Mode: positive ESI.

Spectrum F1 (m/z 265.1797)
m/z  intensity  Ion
81.0705  20  C6H9+
93.0704  11  C7H9+
95.0860  13  C7H11+
107.0859  18  C8H11+
121.1014  14  C9H13+
135.0804  19  C9H11O+
145.1011  15  C11H13+
149.0962  16  C10H13O+
151.1116  11  C10H15O+
159.1169  22  C12H15+
163.1118  25  C11H15O+
201.1638  43  C15H21+ (loss of CH2O2 + H2O)
205.1222  16  C13H17O2+ (loss of C3H8O)
219.1743  97  C15H23O+ (loss of CH2O2)
229.1584  16  C16H21O+ (loss of 2 H2O)
247.1326  16
247.1693  100  C16H23O2+ (loss of H2O)
265.1800  52  C16H25O3+ (precursor)
Interpretation: Composition C16H25O3+; not identified further. Elutes at 9.0 min.

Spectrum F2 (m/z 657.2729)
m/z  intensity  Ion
93.0703  4  C7H9+
195.0629  24  C8H12NaO4+
209.0784  13  C9H14NaO4+
213.0733  10  C8H14NaO5+
281.0994  30  C12H18NaO6+
295.1151  24  C13H20NaO6+
299.1107  11  C12H20NaO7+
313.1263  5  C13H22NaO7+
367.1365  11  C16H24NaO8+
381.1511  16
385.1454  7
399.1613  9
453.1723  4  C20H30NaO10+
467.1893  13  C21H32NaO10+
485.2013  6
553.2283  7  C27H37O12+
571.2364  5  C25H40NaO13+ (loss of C4H6O2)
657.2714  100  C29H46NaO15+ (precursor)
Interpretation: Ion C29H46NaO15+, likely [M+Na]+ of C29H46O15; structure open. Likely class: Carboxylic acids and derivatives. Elutes at 9.4 min.

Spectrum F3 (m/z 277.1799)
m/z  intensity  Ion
81.0705  19  C6H9+
93.0704  8  C7H9+
95.0861  12  C7H11+
107.0859  8  C8H11+
109.0652  9  C7H9O+
111.0445  12  C6H7O2+
119.0859  9  C9H11+
121.1013  9  C9H13+
133.1012  11  C10H13+
137.0598  100  C8H9O2+
147.1170  10  C11H15+
149.0235  10  C8H5O3+
161.0962  10  C11H13O+
231.1385  8  C15H19O2+ (loss of C2H6O)
231.1739  9  C16H23O+ (loss of CH2O2)
259.1322  9
259.1701  11  C17H23O2+ (loss of H2O)
277.1786  53  C17H25O3+ (precursor)
Interpretation: Composition C17H25O3+; not identified further. Elutes at 9.1 min.

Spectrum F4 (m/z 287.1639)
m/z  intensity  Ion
79.0549  21  C6H7+
81.0705  25  C6H9+
91.0547  22  C7H7+
93.0704  29  C7H9+
95.0860  22  C7H11+
105.0703  26  C8H9+
107.0858  21  C8H11+
129.0699  22  C10H9+
131.0858  22  C10H11+
143.0858  23  C11H11+
145.0650  22  C10H9O+
149.0598  23  C9H9O2+
157.1011  22  C12H13+
171.0803  25  C12H11O+
185.0964  21  C13H13O+
227.1432  30  C16H19O+ (loss of C2H4O2)
269.1543  28  C18H21O2+ (loss of H2O)
287.1643  100  C18H23O3+ (precursor)
Interpretation: Composition C18H23O3+; not identified further. Elutes at 9.2 min.

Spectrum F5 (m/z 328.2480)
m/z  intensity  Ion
81.0705  6
95.0860  6
98.0969  3
99.0810  5
123.0807  5  C8H11O+
139.0391  4
140.1071  30  C8H14NO+
141.0912  5
158.1176  100  C8H16NO2+
176.1282  42  C8H18NO3+
181.0497  6
199.0603  6
237.1119  5
310.2375  13  C18H32NO3+ (loss of H2O)
328.2482  35  C18H34NO4+ (precursor)
Interpretation: [M+H]+ of C18H33NO4; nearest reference CC(C)CC1NC(=O)CCCCCCCC(C)OC(=O)CC1O, or a close isomer. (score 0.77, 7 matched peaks). Elutes at 9.1 min.

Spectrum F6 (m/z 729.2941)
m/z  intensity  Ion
81.0705  5  C6H9+
91.0547  4  C7H7+
105.0701  4  C8H9+
107.0860  5  C8H11+
109.0651  4  C7H9O+
195.0628  52  C8H12NaO4+
213.0735  13  C8H14NaO5+
281.0995  82  C12H18NaO6+
299.1098  17  C12H20NaO7+
367.1363  43  C16H24NaO8+
385.1468  18  C16H26NaO9+
453.1735  24  C20H30NaO10+
471.1847  15  C20H32NaO11+
539.2086  11
557.2190  7
625.2462  8  C28H42NaO14+
643.2573  5  C28H44NaO15+ (loss of C4H6O2)
729.2921  100  C32H50NaO17+ (precursor)
Interpretation: Ion C32H50NaO17+, likely [M+Na]+ of C32H50O17; structure open. Likely class: Carboxylic acids and derivatives. Elutes at 9.4 min.
Structure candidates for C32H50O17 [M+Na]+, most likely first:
CC(O)CC(=O)OC(C)CC(=O)OC(C)CC(=O)OC(C)CC(=O)OC(C)CC(=O)OC(C)CC(=O)OC(C)CC(=O)OC(C)CC(=O)O (in silico) (0.21)
CCC(O)C(=O)OC(CC)C(=O)OC(CC)C(=O)OC(CC)C(=O)OC(CC)C(=O)OC(CC)C(=O)OC(CC)C(=O)OC(CC)C(=O)O (0.07)
none of these (0.72)

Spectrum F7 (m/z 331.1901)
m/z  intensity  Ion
79.0549  15  C6H7+
81.0705  19  C6H9+
91.0547  16  C7H7+
93.0704  25  C7H9+
95.0860  18  C7H11+
105.0703  20  C8H9+
107.0859  17  C8H11+
109.0651  18
119.0857  19  C9H11+
121.0650  28  C8H9O+
131.0857  16  C10H11+
133.1014  16  C10H13+
143.0855  14  C11H11+
145.1012  17  C11H13+
278.1833  20
295.1688  18  C20H23O2+ (loss of 2 H2O)
313.1796  32  C20H25O3+ (loss of H2O)
331.1889  100  C20H27O4+ (precursor)
Interpretation: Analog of 5-[2-(furan-3-yl)ethyl]-8a-(hydroxymethyl)-5,6-dimethyl-3,4,4a,6,7,8-hexahydronaphthalene-1-carboxylic acid (CC1CCC2(CO)C(C(=O)O)=CCCC2C1(C)CCc1ccoc1); mass difference -2.0157, -H2. Ion C20H27O4+, neutral C20H26O4. Treat the relationship as a lead only. Elutes at 9.0 min.

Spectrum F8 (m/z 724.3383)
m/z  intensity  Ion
87.0446  23  C4H7O2+
105.0551  4  C4H9O3+
155.0703  100  C8H11O3+
173.0809  13  C8H13O4+
191.0910  4  C8H15O5+
241.1067  15  C12H17O5+
259.1174  19  C12H19O6+
277.1280  4  C12H21O7+
345.1544  16  C16H25O8+
363.1648  3
431.1899  4
Interpretation: Ion C32H54NO17+, likely [M+NH4]+ of C32H50O17; structure open. Likely class: Carboxylic acids and derivatives. Elutes at 9.4 min.
Structure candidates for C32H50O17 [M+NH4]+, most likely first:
CC(O)CC(=O)OC(C)CC(=O)OC(C)CC(=O)OC(C)CC(=O)OC(C)CC(=O)OC(C)CC(=O)OC(C)CC(=O)OC(C)CC(=O)O (in silico) (0.24)
none of these (0.76)

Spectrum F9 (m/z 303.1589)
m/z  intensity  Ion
81.0705  31  C6H9+
91.0546  23  C7H7+
93.0705  28  C7H9+
95.0861  24  C7H11+
105.0702  26  C8H9+
107.0860  21  C8H11+
119.0857  23  C9H11+
121.1014  23  C9H13+
131.0855  25  C10H11+
133.1012  25  C10H13+
149.0598  21  C9H9O2+
189.1275  23  C13H17O+
240.1379  34
243.1377  40  C16H19O2+ (loss of C2H4O2)
257.1532  23  C17H21O2+ (loss of CH2O2)
285.1488  66  C18H21O3+ (loss of H2O)
285.1864  28
303.1584  100  C18H23O4+ (precursor)
Interpretation: Composition C18H23O4+; not identified further. Elutes at 9.0 min.

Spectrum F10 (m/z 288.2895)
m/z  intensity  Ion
79.0550  1  C6H7+
81.0707  1  C6H9+
88.0763  7
91.0548  1
95.0861  1  C7H11+
102.0918  1
106.0866  10
107.0496  1
108.0530  1
145.1012  1
146.1046  1
173.0963  5
174.0996  10
242.1540  3
252.1469  1
270.1577  2
270.2794  5  C17H36NO+ (loss of H2O)
288.2899  100  C17H38NO2+ (precursor)
Interpretation: Composition C17H38NO2+; not identified further. Elutes at 9.4 min.

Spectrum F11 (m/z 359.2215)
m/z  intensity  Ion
79.0548  45  C6H7+
81.0706  58  C6H9+
91.0547  75  C7H7+
93.0704  69  C7H9+
95.0860  48  C7H11+
105.0704  63  C8H9+
107.0859  47  C8H11+
109.0652  47  C7H9O+
117.0701  48  C9H9+
119.0858  60  C9H11+
129.0701  48  C10H9+
131.0857  67  C10H11+
133.1013  45  C10H13+
145.1014  42  C11H13+
157.1011  45  C12H13+
169.1010  43  C13H13+
226.2167  69
359.2212  100  C22H31O4+ (precursor)
Interpretation: Composition C22H31O4+; not identified further. Elutes at 9.0 min.

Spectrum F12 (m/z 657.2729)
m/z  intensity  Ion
195.0628  24  C8H12NaO4+
209.0783  9  C9H14NaO4+
213.0731  7  C8H14NaO5+
227.0888  6  C9H16NaO5+
281.0995  36  C12H18NaO6+
295.1152  18  C13H20NaO6+
299.1095  6  C12H20NaO7+
313.1258  7  C13H22NaO7+
367.1365  14  C16H24NaO8+
381.1521  10  C17H26NaO8+
385.1476  5  C16H26NaO9+
399.1626  9  C17H28NaO9+
453.1723  6  C20H30NaO10+
467.1892  9  C21H32NaO10+
485.1993  6  C21H34NaO11+
553.2295  4  C27H37O12+
571.2370  6  C25H40NaO13+ (loss of C4H6O2)
657.2722  100  C29H46NaO15+ (precursor)
Interpretation: Ion C29H46NaO15+, likely [M+Na]+ of C29H46O15; structure open. Likely class: Carboxylic acids and derivatives. Elutes at 9.3 min.

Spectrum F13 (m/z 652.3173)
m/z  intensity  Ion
83.0498  64  C5H7O+
87.0446  37  C4H7O2+
101.0602  15  C5H9O2+
105.0550  6  C4H9O3+
155.0703  100  C8H11O3+
169.0860  24  C9H13O3+
173.0810  20  C8H13O4+
187.0963  6  C9H15O4+
191.0913  8  C8H15O5+
241.1070  8  C12H17O5+
255.1224  7  C13H19O5+
259.1175  22  C12H19O6+
273.1331  10  C13H21O6+
277.1284  5  C12H21O7+
345.1544  8  C16H25O8+
359.1700  7  C17H27O8+
Interpretation: Ion C29H50NO15+, likely [M+NH4]+ of C29H46O15; structure open. Likely class: Carboxylic acids and derivatives. Elutes at 9.2 min.

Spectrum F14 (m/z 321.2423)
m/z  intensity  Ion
81.0705  5  C6H9+
93.0704  4  C7H9+
95.0860  5  C7H11+
107.0859  7  C8H11+
109.1016  12  C8H13+
119.0858  5  C9H11+
121.1014  6  C9H13+
133.1013  8  C10H13+
135.1169  13  C10H15+
137.0961  6  C9H13O+
145.1013  5  C11H13+
147.1169  8  C11H15+
151.1118  5  C10H15O+
163.1117  12  C11H15O+
257.2263  4
275.2369  40  C19H31O+ (loss of CH2O2)
303.2318  100  C20H31O2+ (loss of H2O)
321.2423  3  C20H33O3+ (precursor)
Interpretation: Ion C20H33O3+, likely [M+H]+ of C20H32O3; structure open. Elutes at 9.3 min.
Structure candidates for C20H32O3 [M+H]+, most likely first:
12,15-Epoxy-13,14-dimethyloctadeca-12,14,16-trienoic acid, CC=Cc1oc(CCCCCCCCCCC(=O)O)c(C)c1C (0.37)
6-Oxocativic acid, CC1=CC(=O)C2C(C)(C)CCCC2(C)C1CCC(C)CC(=O)O (0.06)
none of these (0.57)

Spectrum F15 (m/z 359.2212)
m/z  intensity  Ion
79.0549  45  C6H7+
81.0705  63  C6H9+
91.0548  55  C7H7+
93.0704  43  C7H9+
95.0860  31  C7H11+
105.0703  57  C8H9+
107.0859  31  C8H11+
109.0652  32  C7H9O+
117.0702  43  C9H9+
119.0858  46  C9H11+
129.0700  40  C10H9+
131.0856  54  C10H11+
133.1013  43  C10H13+
143.0855  31  C11H11+
145.1012  42  C11H13+
157.1013  43  C12H13+
169.1010  28  C13H13+
359.2206  100  C22H31O4+ (precursor)
Interpretation: Ion C22H31O4+, likely [M+H]+ of C22H30O4; structure open. Elutes at 9.2 min.
Structure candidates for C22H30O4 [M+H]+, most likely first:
Canrenoic acid, CC12CCC(=O)C=C1C=CC1C2CCC2(C)C1CCC2(O)CCC(=O)O (0.24)
13-epi-13-J4-NeuroP, CCC1C(=O)C=CC1C=CC(O)CC=CCC=CCC=CCCC(=O)O (0.04)
none of these (0.72)

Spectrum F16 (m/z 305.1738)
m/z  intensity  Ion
81.0704  11  C6H9+
93.0703  9  C7H9+
95.0860  8  C7H11+
105.0703  7  C8H9+
107.0859  7  C8H11+
109.0652  12  C7H9O+
119.0858  8  C9H11+
121.0650  14  C8H9O+
121.1014  7  C9H13+
133.1013  7  C10H13+
135.0804  7  C9H11O+
145.1015  6  C11H13+
151.0754  8  C9H11O2+
159.1168  6  C12H15+
161.0958  6  C11H13O+
245.1535  11  C16H21O2+ (loss of C2H4O2)
287.1642  13  C18H23O3+ (loss of H2O)
305.1734  100  C18H25O4+ (precursor)
Interpretation: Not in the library, but it fragments like parthenolide (C=C1C(=O)OC2C1CCC(C)=CCCC1(C)OC21) offset by +56.0262 = +C3H4O. Ion C18H25O4+, neutral C18H24O4. The link is tentative. Elutes at 9.3 min.

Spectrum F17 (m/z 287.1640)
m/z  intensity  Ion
79.0549  9  C6H7+
91.0547  10  C7H7+
93.0704  10  C7H9+
105.0702  12  C8H9+
107.0495  13  C7H7O+
109.0652  9  C7H9O+
117.0701  11  C9H9+
119.0858  8  C9H11+
121.0650  9  C8H9O+
129.0700  8  C10H9+
131.0856  10  C10H11+
143.0856  11  C11H11+
145.0649  9  C10H9O+
145.1013  22  C11H13+
173.0962  100  C12H13O+
251.1429  9  C18H19O+ (loss of 2 H2O)
269.1537  15  C18H21O2+ (loss of H2O)
287.1633  23  C18H23O3+ (precursor)
Interpretation: Composition C18H23O3+; not identified further. Elutes at 9.4 min.

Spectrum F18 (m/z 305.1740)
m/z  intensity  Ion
81.0705  12  C6H9+
93.0705  8  C7H9+
95.0860  8  C7H11+
105.0703  8  C8H9+
107.0860  7  C8H11+
109.0652  13  C7H9O+
119.0858  7  C9H11+
121.0651  13  C8H9O+
121.1014  18  C9H13+
123.0807  7  C8H11O+
133.1012  7  C10H13+
145.1012  7  C11H13+
165.0548  9  C9H9O3+
189.0915  7  C12H13O2+
207.1014  9  C12H15O3+ (loss of C6H10O)
269.1541  7  C18H21O2+ (loss of 2 H2O)
287.1644  21  C18H23O3+ (loss of H2O)
305.1740  100  C18H25O4+ (precursor)
Interpretation: Composition C18H25O4+; not identified further. Elutes at 9.0 min.

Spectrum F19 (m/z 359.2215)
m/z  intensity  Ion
79.0549  38  C6H7+
81.0705  58  C6H9+
91.0548  62  C7H7+
93.0704  44  C7H9+
105.0703  47  C8H9+
109.0652  36  C7H9O+
117.0702  41  C9H9+
119.0858  54  C9H11+
129.0701  40  C10H9+
131.0857  52  C10H11+
133.1014  46  C10H13+
143.0858  31  C11H11+
145.1013  43  C11H13+
147.0804  30  C10H11O+
149.0962  30  C10H13O+
169.1013  32  C13H13+
341.2117  33  C22H29O3+ (loss of H2O)
359.2212  100  C22H31O4+ (precursor)
Interpretation: Ion C22H31O4+, likely [M+H]+ of C22H30O4; structure open. Elutes at 9.1 min.

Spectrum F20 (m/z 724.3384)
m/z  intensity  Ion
87.0446  23  C4H7O2+
105.0550  3
155.0703  100  C8H11O3+
173.0809  12  C8H13O4+
191.0914  5  C8H15O5+
241.1069  12  C12H17O5+
259.1176  21  C12H19O6+
277.1283  5  C12H21O7+
345.1543  14  C16H25O8+
431.1916  4  C20H31O10+
Interpretation: Ion C32H54NO17+, likely [M+NH4]+ of C32H50O17; structure open. Likely class: Carboxylic acids and derivatives. Elutes at 9.3 min.
Structure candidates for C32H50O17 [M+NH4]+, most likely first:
CC(O)CC(=O)OC(C)CC(=O)OC(C)CC(=O)OC(C)CC(=O)OC(C)CC(=O)OC(C)CC(=O)OC(C)CC(=O)OC(C)CC(=O)O (in silico) (0.24)
none of these (0.76)

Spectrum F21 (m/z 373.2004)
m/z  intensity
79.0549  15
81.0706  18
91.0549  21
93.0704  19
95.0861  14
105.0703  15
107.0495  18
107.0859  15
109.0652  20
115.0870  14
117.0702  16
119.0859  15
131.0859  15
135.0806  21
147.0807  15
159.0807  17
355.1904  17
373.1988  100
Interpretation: No confident match or formula. Elutes at 9.1 min.

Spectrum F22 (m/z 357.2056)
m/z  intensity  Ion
79.0548  35  C6H7+
91.0547  56  C7H7+
93.0704  44  C7H9+
105.0703  64  C8H9+
107.0496  31  C7H7O+
107.0859  29  C8H11+
109.0652  30  C7H9O+
117.0701  35  C9H9+
119.0858  55  C9H11+
129.0700  49  C10H9+
131.0856  61  C10H11+
133.0650  33  C9H9O+
133.1013  83  C10H13+
147.0804  33  C10H11O+
147.1169  41  C11H15+
157.1012  62  C12H13+
175.1118  73  C12H15O+
357.2047  100  C22H29O4+ (precursor)
Interpretation: Composition C22H29O4+; not identified further. Elutes at 9.3 min.

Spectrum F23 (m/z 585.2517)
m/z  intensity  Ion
95.0860  4  C7H11+
105.0703  4  C8H9+
195.0630  15  C8H12NaO4+
209.0785  13  C9H14NaO4+
213.0734  4  C8H14NaO5+
227.0886  7  C9H16NaO5+
281.0996  16  C12H18NaO6+
295.1150  22  C13H20NaO6+
299.1098  4  C12H20NaO7+
309.1306  8  C14H22NaO6+
313.1260  10  C13H22NaO7+
327.1409  6  C14H24NaO7+
381.1524  12  C17H26NaO8+
395.1681  7  C18H28NaO8+
413.1804  7  C20H29O9+
467.1888  4  C21H32NaO10+
499.2209  5
585.2509  100  C26H42NaO13+ (precursor)
Interpretation: Ion C26H42NaO13+, likely [M+Na]+ of C26H42O13; structure open. Elutes at 9.1 min.

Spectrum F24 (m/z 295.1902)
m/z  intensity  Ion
81.0705  10  C6H9+
95.0860  5  C7H11+
109.0651  6  C7H9O+
111.0444  13  C6H7O2+
133.1013  5  C10H13+
135.1169  5  C10H15+
137.0598  100  C8H9O2+
147.1168  7  C11H15+
149.0962  5  C10H13O+
161.0961  8  C11H13O+
175.1117  6  C12H15O+
203.1795  9  C15H23+ (loss of C2H4O4)
213.1637  5  C16H21+ (loss of CH6O4)
221.1168  4  C13H17O3+ (loss of C4H10O)
231.1743  13  C16H23O+ (loss of CH2O2 + H2O)
249.1848  12  C16H25O2+ (loss of CH2O2)
277.1798  38  C17H25O3+ (loss of H2O)
295.1906  25  C17H27O4+ (precursor)
Interpretation: Composition C17H27O4+; not identified further. Elutes at 9.1 min.

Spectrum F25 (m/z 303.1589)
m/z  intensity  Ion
91.0548  17  C7H7+
93.0704  20  C7H9+
95.0497  25  C6H7O+
95.0860  18  C7H11+
105.0702  21  C8H9+
109.0652  22  C7H9O+
119.0858  20  C9H11+
121.0650  23  C8H9O+
133.1014  18  C10H13+
137.0599  34  C8H9O2+
137.0962  52  C9H13O+
165.0549  33  C9H9O3+
189.1277  37  C13H17O+
219.1016  18  C13H15O3+ (loss of C5H8O)
243.1382  38  C16H19O2+ (loss of C2H4O2)
257.1535  44  C17H21O2+ (loss of CH2O2)
285.1488  69  C18H21O3+ (loss of H2O)
303.1586  100  C18H23O4+ (precursor)
Interpretation: Composition C18H23O4+; not identified further. Elutes at 9.1 min.

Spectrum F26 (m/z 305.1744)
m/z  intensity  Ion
79.0549  13  C6H7+
81.0705  33  C6H9+
91.0547  13  C7H7+
93.0704  15  C7H9+
95.0860  11  C7H11+
105.0702  12  C8H9+
107.0860  14  C8H11+
109.0651  43  C7H9O+
117.0701  17  C9H9+
119.0858  10  C9H11+
121.0650  33  C8H9O+
121.1013  15  C9H13+
135.0805  14  C9H11O+
145.1012  10  C11H13+
163.0754  14  C10H11O2+
269.1538  10  C18H21O2+ (loss of 2 H2O)
287.1645  29  C18H23O3+ (loss of H2O)
305.1736  100  C18H25O4+ (precursor)
Interpretation: Composition C18H25O4+; not identified further. Elutes at 9.1 min.

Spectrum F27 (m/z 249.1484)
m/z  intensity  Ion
79.0549  13  C6H7+
81.0705  20  C6H9+
95.0860  9  C7H11+
105.0702  10  C8H9+
107.0860  17  C8H11+
109.0652  11  C7H9O+
111.0444  12  C6H7O2+
119.0859  11  C9H11+
133.1013  9  C10H13+
137.0598  100  C8H9O2+
147.0806  9  C10H11O+
149.0963  10  C10H13O+
175.0754  10  C11H11O2+ (loss of C4H10O)
185.1324  17  C14H17+ (loss of CH2O2 + H2O)
203.1430  14  C14H19O+ (loss of CH2O2)
213.1273  12  C15H17O+ (loss of 2 H2O)
231.1378  16  C15H19O2+ (loss of H2O)
249.1488  31  C15H21O3+ (precursor)
Interpretation: Ion C15H21O3+, likely [M+H]+ of C15H20O3; structure open. Elutes at 9.2 min.

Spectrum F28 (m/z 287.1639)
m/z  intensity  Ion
79.0548  6  C6H7+
91.0547  7  C7H7+
93.0704  7  C7H9+
105.0703  9  C8H9+
107.0495  12  C7H7O+
117.0702  8  C9H9+
119.0858  6  C9H11+
121.0650  8  C8H9O+
131.0856  6  C10H11+
133.0649  6  C9H9O+
145.0648  7  C10H9O+
145.1012  15  C11H13+
149.0961  7  C10H13O+
161.0960  5  C11H13O+
173.0961  100  C12H13O+
251.1429  7  C18H19O+ (loss of 2 H2O)
269.1536  12  C18H21O2+ (loss of H2O)
287.1634  11  C18H23O3+ (precursor)
Interpretation: Composition C18H23O3+; not identified further. Elutes at 9.3 min.

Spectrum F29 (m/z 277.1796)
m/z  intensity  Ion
81.0705  12  C6H9+
95.0860  5  C7H11+
107.0859  4  C8H11+
109.0651  7  C7H9O+
111.0444  12  C6H7O2+
121.1014  5  C9H13+
133.1013  4  C10H13+
135.1169  4  C10H15+
137.0598  100  C8H9O2+
147.1169  7  C11H15+
149.0961  5  C10H13O+
161.0961  7  C11H13O+
163.1118  4
175.1117  6  C12H15O+
203.1795  6  C15H23+ (loss of C2H2O3)
231.1741  9  C16H23O+ (loss of CH2O2)
249.1849  4  C16H25O2+ (loss of CO)
277.1796  11  C17H25O3+ (precursor)
Interpretation: Composition C17H25O3+; not identified further. Elutes at 9.0 min.

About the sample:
Source given for the study: environmental samples
Acquired on: Q Exactive
Sample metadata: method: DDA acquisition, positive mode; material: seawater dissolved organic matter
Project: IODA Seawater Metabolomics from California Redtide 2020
